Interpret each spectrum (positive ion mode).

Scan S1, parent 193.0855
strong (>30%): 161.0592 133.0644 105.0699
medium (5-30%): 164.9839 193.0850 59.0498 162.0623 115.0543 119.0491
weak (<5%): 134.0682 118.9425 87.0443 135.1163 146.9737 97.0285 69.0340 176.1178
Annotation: Composition C11H13O3+; not identified further. Likely class: Phenols. tR 1.6 min.
Annotated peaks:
- 193.0850 C11H13O3+ precursor
- 161.0592 C10H9O2+
- 133.0644 C9H9O+
- 119.0491 C8H7O+
- 115.0543 C9H7+
- 105.0699 C8H9+
- 59.0498 C3H7O+

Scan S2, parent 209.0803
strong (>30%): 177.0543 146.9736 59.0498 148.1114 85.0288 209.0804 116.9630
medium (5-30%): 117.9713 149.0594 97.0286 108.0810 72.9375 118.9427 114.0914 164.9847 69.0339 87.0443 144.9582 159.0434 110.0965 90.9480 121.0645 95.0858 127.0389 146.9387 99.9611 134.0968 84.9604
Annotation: Composition C11H13O4+; not identified further. tR 1.6 min.
Annotated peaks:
- 209.0804 C11H13O4+ precursor
- 177.0543 C10H9O3+
- 159.0434 C10H7O2+
- 149.0594 C9H9O2+
- 127.0389 C6H7O3+
- 121.0645 C8H9O+
- 97.0286 C5H5O2+
- 95.0858 C7H11+
- 87.0443 C4H7O2+
- 85.0288 C4H5O2+
- 69.0339 C4H5O+
- 59.0498 C3H7O+
Chance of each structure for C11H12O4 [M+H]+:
- Methyl ferulate, COC(=O)C=Cc1ccc(O)c(OC)c1 (0.09)
- Sinapaldehyde, COc1cc(C=CC=O)cc(OC)c1O (0.08)
- other (0.83)

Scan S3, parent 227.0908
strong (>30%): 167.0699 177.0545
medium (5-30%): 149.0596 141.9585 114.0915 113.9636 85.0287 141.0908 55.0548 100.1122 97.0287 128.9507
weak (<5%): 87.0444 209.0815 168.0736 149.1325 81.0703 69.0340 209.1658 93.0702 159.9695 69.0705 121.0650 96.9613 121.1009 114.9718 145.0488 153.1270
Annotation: C11H15O5+; most likely C11H14O5 as [M+H]+. No structure assigned. tR 1.8 min.
Annotated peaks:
- 209.0815 C11H13O4+
- 177.0545 C10H9O3+
- 167.0699 C9H11O3+
- 149.0596 C9H9O2+
- 141.0908 C8H13O2+
- 97.0287 C5H5O2+
- 87.0444 C4H7O2+
- 85.0287 C4H5O2+
- 81.0703 C6H9+
- 69.0340 C4H5O+
- 55.0548 C4H7+

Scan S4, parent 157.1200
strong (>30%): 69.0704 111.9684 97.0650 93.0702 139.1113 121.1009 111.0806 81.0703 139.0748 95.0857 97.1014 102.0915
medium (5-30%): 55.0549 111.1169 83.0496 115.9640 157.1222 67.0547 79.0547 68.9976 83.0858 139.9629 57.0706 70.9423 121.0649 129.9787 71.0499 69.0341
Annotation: Composition C9H17O2+; not identified further. tR 1.9 min.
Annotated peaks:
- 157.1222 C9H17O2+ precursor
- 139.1113 C9H15O+
- 121.1009 C9H13+
- 111.1169 C8H15+
- 111.0806 C7H11O+
- 97.1014 C7H13+
- 97.0650 C6H9O+
- 95.0857 C7H11+
- 93.0702 C7H9+
- 83.0858 C6H11+
- 83.0496 C5H7O+
- 81.0703 C6H9+
- 79.0547 C6H7+
- 71.0499 C4H7O+
- 69.0704 C5H9+
- 69.0341 C4H5O+
- 67.0547 C5H7+
- 57.0706 C4H9+
- 55.0549 C4H7+

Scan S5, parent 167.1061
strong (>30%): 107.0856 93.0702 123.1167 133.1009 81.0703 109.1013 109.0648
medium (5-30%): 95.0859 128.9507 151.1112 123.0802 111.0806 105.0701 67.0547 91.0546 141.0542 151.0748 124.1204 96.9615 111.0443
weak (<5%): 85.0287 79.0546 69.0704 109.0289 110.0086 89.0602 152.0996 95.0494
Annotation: C10H15O2+; most likely C10H14O2 as [M+H]+. No structure assigned. tR 1.9 min.
Annotated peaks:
- 151.0748 C9H11O2+
- 123.1167 C9H15+
- 123.0802 C8H11O+
- 111.0806 C7H11O+
- 111.0443 C6H7O2+
- 109.1013 C8H13+
- 109.0648 C7H9O+
- 109.0289 C6H5O2+
- 107.0856 C8H11+
- 105.0701 C8H9+
- 95.0859 C7H11+
- 95.0494 C6H7O+
- 93.0702 C7H9+
- 91.0546 C7H7+
- 85.0287 C4H5O2+
- 81.0703 C6H9+
- 79.0546 C6H7+
- 69.0704 C5H9+
- 67.0547 C5H7+
Chance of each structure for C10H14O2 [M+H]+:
- Nepetalactone, CC1=COC(=O)C2C(C)CCC12 (0.07)
- Wine lactone, CC1=CC2OC(=O)C(C)C2CC1 (0.04)
- other (0.89)

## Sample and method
Organisms in the study include: Bacteria, Fungi
Instrument: Q Exactive Plus
Preparation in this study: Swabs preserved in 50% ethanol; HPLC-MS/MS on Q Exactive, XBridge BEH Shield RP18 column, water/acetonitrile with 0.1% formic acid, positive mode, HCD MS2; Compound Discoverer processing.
Material: building material coupon swab
Setting: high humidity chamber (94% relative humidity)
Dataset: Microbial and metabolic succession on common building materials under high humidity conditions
